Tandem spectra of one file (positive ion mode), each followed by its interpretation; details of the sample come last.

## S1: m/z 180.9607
strong (>30%): 163.934 [C3H3BrNO2+ loss of NH3]
medium (5-30%): 101.055 120.024
Annotation: Ion formula C3H6BrN2O2+; adduct and structure open. Confidence 0.91. Elutes at 11.0 min.

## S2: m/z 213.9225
strong (>30%): 120.024 195.912 [C5HCl3NO+ loss of H2O] 213.923 [C5H3Cl3NO2+ precursor]
medium (5-30%): 158.027 172.862 195.977
weak (<5%): 119.951 138.034 140.951 [C3H3Cl2O2+ loss of C2ClN] 183.969 190.873 196.134
Annotation: Ion C5H3Cl3NO2+, likely [M+H]+ of C5H2Cl3NO2; structure open. Confidence 0.92. Elutes at 12.4 min.
Candidates for C5H2Cl3NO2 [M+H]+, with the chance of each: 3,4,5-trichloro-1H-pyrrole-2-carboxylic acid, O=C(O)c1[nH]c(Cl)c(Cl)c1Cl, p=0.27 | 3,4,5-trichloro-6-hydroxy-1H-pyridin-2-one, O=c1[nH]c(O)c(Cl)c(Cl)c1Cl, p=0.14 | 3,5,6-trichloro-4-hydroxy-1H-pyridin-2-one, O=c1[nH]c(Cl)c(Cl)c(O)c1Cl, p=0.04 | something else, p=0.55

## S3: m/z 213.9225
strong (>30%): 120.024 195.912 [C5HCl3NO+ loss of H2O] 213.923 [C5H3Cl3NO2+ precursor]
medium (5-30%): 119.951 140.951 [C3H3Cl2O2+ loss of C2ClN] 141.959 158.027 172.862 183.969 195.976
weak (<5%): 115.976 138.034 170.002 185.985 186.956 190.872 196.133 200.868
Annotation: Ion C5H3Cl3NO2+, likely [M+H]+ of C5H2Cl3NO2; structure open. Confidence 0.91. Elutes at 13.0 min.
Candidates for C5H2Cl3NO2 [M+H]+, with the chance of each: 3,4,5-trichloro-1H-pyrrole-2-carboxylic acid, O=C(O)c1[nH]c(Cl)c(Cl)c1Cl, p=0.27 | 3,4,5-trichloro-6-hydroxy-1H-pyridin-2-one, O=c1[nH]c(O)c(Cl)c(Cl)c1Cl, p=0.14 | 3,5,6-trichloro-4-hydroxy-1H-pyridin-2-one, O=c1[nH]c(Cl)c(Cl)c(O)c1Cl, p=0.04 | something else, p=0.55

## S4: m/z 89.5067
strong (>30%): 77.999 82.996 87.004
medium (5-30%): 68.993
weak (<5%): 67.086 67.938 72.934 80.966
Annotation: Unknown. Elutes at 16.2 min.

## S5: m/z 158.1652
strong (>30%): 72.081 [C4H10N+ loss of C4H10N2] 87.092 [C4H11N2+ loss of C4H9N] 141.139 [C8H17N2+ loss of NH3]
medium (5-30%): 98.096 [C6H12N+ loss of C2H8N2] 106.992 115.123 [C6H15N2+ loss of C2H5N] 116.976 120.024 142.990
weak (<5%): 113.107 140.107
Annotation: Ion C8H20N3+, likely [M+H]+ of C8H19N3; structure open. Confidence 0.95. Elutes at 17.1 min.
Candidates for C8H19N3 [M+H]+, with the chance of each: 1,4,7-Triazacycloundecane, C1CCNCCNCCNC1, p=0.09 | N=CCCCNCCCCN (in silico), p=0.05 | something else, p=0.86

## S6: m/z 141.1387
strong (>30%): 98.096 [C6H12N+ loss of C2H5N] 126.115
medium (5-30%): 70.065 [C4H8N+ loss of C4H9N] 85.076 [C4H9N2+ loss of C4H8] 96.081 [C6H10N+ loss of C2H7N] 112.100 120.024 124.112 [C8H14N+ loss of NH3]
weak (<5%): 72.081 97.076 [C5H9N2+ loss of C3H8] 100.112 111.092 123.081 141.139 [C8H17N2+ precursor]
Annotation: Ion formula C8H17N2+; adduct and structure open. Confidence 1.00. Elutes at 17.3 min.

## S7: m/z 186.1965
strong (>30%): 115.123 [C6H15N2+ loss of C4H9N] 169.170 [C10H21N2+ loss of NH3]
medium (5-30%): 98.096 [C6H12N+ loss of C4H12N2] 100.112 [C6H14N+ loss of C4H10N2] 120.024 141.139 [C8H17N2+ loss of C2H7N]
weak (<5%): 86.084 140.126 143.154 [C8H19N2+ loss of C2H5N] 168.158
Annotation: Ion C10H24N3+, likely [M+H]+ of C10H23N3; structure open. Confidence 0.97. Elutes at 17.4 min.

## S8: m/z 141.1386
strong (>30%): 96.081 [C6H10N+ loss of C2H7N] 98.096 [C6H12N+ loss of C2H5N] 124.112 [C8H14N+ loss of NH3]
medium (5-30%): 112.099 126.115
weak (<5%): 70.065 [C4H8N+ loss of C4H9N] 97.076 123.055
Annotation: Ion C8H17N2+, likely [M+H]+ of C8H16N2; structure open. Confidence 0.95. Elutes at 18.0 min.

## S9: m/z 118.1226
strong (>30%): 100.112 [C6H14N+ loss of H2O]
medium (5-30%): 101.115
weak (<5%): 58.065 [C3H8N+ loss of C3H8O] 88.076 100.076
Annotation: Ion C6H16NO+, likely [M+H]+ of C6H15NO; structure open. Confidence 0.99. Elutes at 18.0 min.

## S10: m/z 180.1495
strong (>30%): 137.107 [C8H13N2+ loss of C2H5N] 163.123 [C10H15N2+ loss of NH3] 180.150 [C10H18N3+ precursor]
medium (5-30%): 120.024 122.097 [C8H12N+ loss of C2H6N2] 139.123 [C8H15N2+ loss of C2H3N]
weak (<5%): 109.076 [C6H9N2+ loss of C4H9N] 111.092 138.964 152.057 156.975
Annotation: Ion C10H18N3+, likely [M+H]+ of C10H17N3; structure open. Confidence 0.77. Elutes at 18.2 min.

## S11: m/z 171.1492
strong (>30%): 96.081 [C6H10N+ loss of C3H9NO] 153.139 [C9H17N2+ loss of H2O] 154.123 [C9H16NO+ loss of NH3]
medium (5-30%): 58.065 [C3H8N+ loss of C6H11NO] 113.107 [C6H13N2+ loss of C3H6O] 114.091 [C6H12NO+ loss of C3H7N] 120.024 136.112 [C9H14N+ loss of H2O + NH3]
weak (<5%): 100.112 126.128 [C8H16N+ loss of CH3NO] 129.959 152.904 153.102 154.050 154.159
Annotation: Ion C9H19N2O+, likely [M+H]+ of C9H18N2O; structure open. Confidence 0.82. Elutes at 18.4 min.

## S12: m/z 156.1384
strong (>30%): 58.065 [C3H8N+ loss of C6H10O]
medium (5-30%): 83.049 [C5H7O+ loss of C4H11N] 110.071 112.075 [C6H10NO+ loss of C3H8] 113.079 114.066 120.024 138.092 139.112 [C9H15O+ loss of NH3] 139.123
weak (<5%): 67.053 79.975 82.989 83.868 96.081 128.106 138.111
Annotation: Ion C9H18NO+, likely [M+H]+ of C9H17NO; structure open. Class: Piperidines. Confidence 0.97. Elutes at 18.7 min.
Candidates for C9H17NO [M+H]+, with the chance of each: Triacetonamine, CC1(C)CC(=O)CC(C)(C)N1, p=0.42 | 3-amino-3,5,5-trimethylcyclohexan-1-one, CC1(C)CC(=O)CC(C)(N)C1, p=0.06 | 6-amino-2,6-dimethylhept-2-en-4-one, CC(C)=CC(=O)CC(C)(C)N, p=0.03 | something else, p=0.49

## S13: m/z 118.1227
strong (>30%): 100.112 [C6H14N+ loss of H2O]
medium (5-30%): 58.065 [C3H8N+ loss of C3H8O] 84.113 84.967 101.115 111.916
weak (<5%): 70.978
Annotation: Ion C6H16NO+, likely [M+H]+ of C6H15NO; structure open. Confidence 0.98. Elutes at 19.1 min.

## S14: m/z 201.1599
strong (>30%): 74.060 [C3H8NO+ loss of C7H13NO] 123.117 [C9H15+ loss of CH6N2O2] 138.128 [C9H16N+ loss of CH5NO2] 156.138 [C9H18NO+ loss of CH3NO] 168.138
medium (5-30%): 108.044 [C6H6NO+ loss of C4H15NO] 112.076 [C6H10NO+ loss of C4H11NO] 119.974 120.024 139.123 [C8H15N2+ loss of C2H6O2] 157.133 [C8H17N2O+ loss of C2H4O] 173.165 [C9H21N2O+ loss of CO] 184.134 [C10H18NO2+ loss of NH3]
weak (<5%): 58.065 65.928 112.096 128.143 [C8H18N+ loss of C2H3NO2] 183.150 [C10H19N2O+ loss of H2O]
Annotation: Ion C10H21N2O2+, likely [M+H]+ of C10H20N2O2; structure open. Confidence 0.95. Elutes at 21.2 min.
Candidates for C10H20N2O2 [M+H]+, with the chance of each: N-(1-hydroxy-2,2,6,6-tetramethylpiperidin-4-yl)formamide, CC1(C)CC(NC=O)CC(C)(C)N1O, p=0.22 | 1-hydroxy-2,2,3,6,6-pentamethyl-4-nitrosopiperidine, CC1C(N=O)CC(C)(C)N(O)C1(C)C, p=0.05 | something else, p=0.73

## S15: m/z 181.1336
strong (>30%): 181.134 [C10H17N2O+ precursor]
medium (5-30%): 98.096 [C6H12N+ loss of C4H5NO] 105.033 110.084 111.092 [C6H11N2+ loss of C4H6O] 120.023 138.115 154.919 170.914
weak (<5%): 55.998 58.065 [C3H8N+ loss of C7H9NO] 122.096 [C8H12N+ loss of C2H5NO] 136.005 137.107 [C8H13N2+ loss of C2H4O] 139.980 153.907 163.123 [C10H15N2+ loss of H2O] 178.855
Annotation: Ion C10H17N2O+, likely [M+H]+ of C10H16N2O; structure open. Confidence 0.91. Elutes at 21.3 min.

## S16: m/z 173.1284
strong (>30%): 87.092 [C4H11N2+ loss of C4H6O2] 155.118 [C8H15N2O+ loss of H2O]
medium (5-30%): 70.065 [C4H8N+ loss of C4H9NO2] 100.112 [C6H14N+ loss of C2H3NO2] 114.091 [C6H12NO+ loss of C2H5NO] 120.024 128.144 155.070 156.102 [C8H14NO2+ loss of NH3]
weak (<5%): 55.963 58.065 [C3H8N+ loss of C5H9NO2] 74.928 89.896 91.863 95.045 111.045 117.836 119.974
Annotation: Ion C8H17N2O2+, likely [M+H]+ of C8H16N2O2; structure open. Confidence 0.91. Elutes at 21.6 min.

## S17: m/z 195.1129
strong (>30%): 154.086 [C8H12NO2+ loss of C2H3N]
medium (5-30%): 152.071 [C8H10NO2+ loss of C2H5N] 167.118 [C9H15N2O+ loss of CO] 168.102 [C9H14NO2+ loss of HCN] 195.113 [C10H15N2O2+ precursor]
weak (<5%): 109.028 125.047 126.055 150.091 177.102 178.086
Annotation: Ion formula C10H15N2O2+; adduct and structure open. Confidence 0.99. Elutes at 49.0 min.

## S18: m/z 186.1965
strong (>30%): 115.123 [C6H15N2+ loss of C4H9N] 169.170 [C10H21N2+ loss of NH3]
medium (5-30%): 140.988 141.139 [C8H17N2+ loss of C2H7N] 142.142
weak (<5%): 58.064 [C3H8N+ loss of C7H16N2] 67.917 84.988 93.007 98.096 104.054 124.032 124.834 166.187 177.930
Annotation: Ion C10H24N3+, likely [M+H]+ of C10H23N3; structure open. Confidence 0.94. Elutes at 52.2 min.

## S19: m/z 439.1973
strong (>30%): 394.140 [C21H20N3O5+ loss of C2H7N]
medium (5-30%): 377.113 412.095 422.114
weak (<5%): 181.038 202.049 311.191 385.871 422.171
Annotation: Ion formula C23H27N4O5+; adduct and structure open. Confidence 0.91. Elutes at 53.8 min.

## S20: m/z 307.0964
strong (>30%): 121.028 [C7H5O2+ loss of C12H10O2] 213.055 [C13H9O3+ loss of C6H6O] 307.096 [C19H15O4+ precursor]
Annotation: Ion C19H15O4+, likely [M+H]+ of C19H14O4; structure open. Confidence 0.97. Elutes at 59.1 min.

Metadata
Source given for the study: environmental samples
Instrument: LTQ Orbitrap Velos Pro
Preparation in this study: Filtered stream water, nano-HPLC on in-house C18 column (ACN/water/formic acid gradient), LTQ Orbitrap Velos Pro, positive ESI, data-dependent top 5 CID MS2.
Sample metadata: setting: West Elk stream; treatment: DBNPA biocide; time: day 21; health: hydraulic fracturing unimpacted; microcosm type: biotic; material: stream water
Title: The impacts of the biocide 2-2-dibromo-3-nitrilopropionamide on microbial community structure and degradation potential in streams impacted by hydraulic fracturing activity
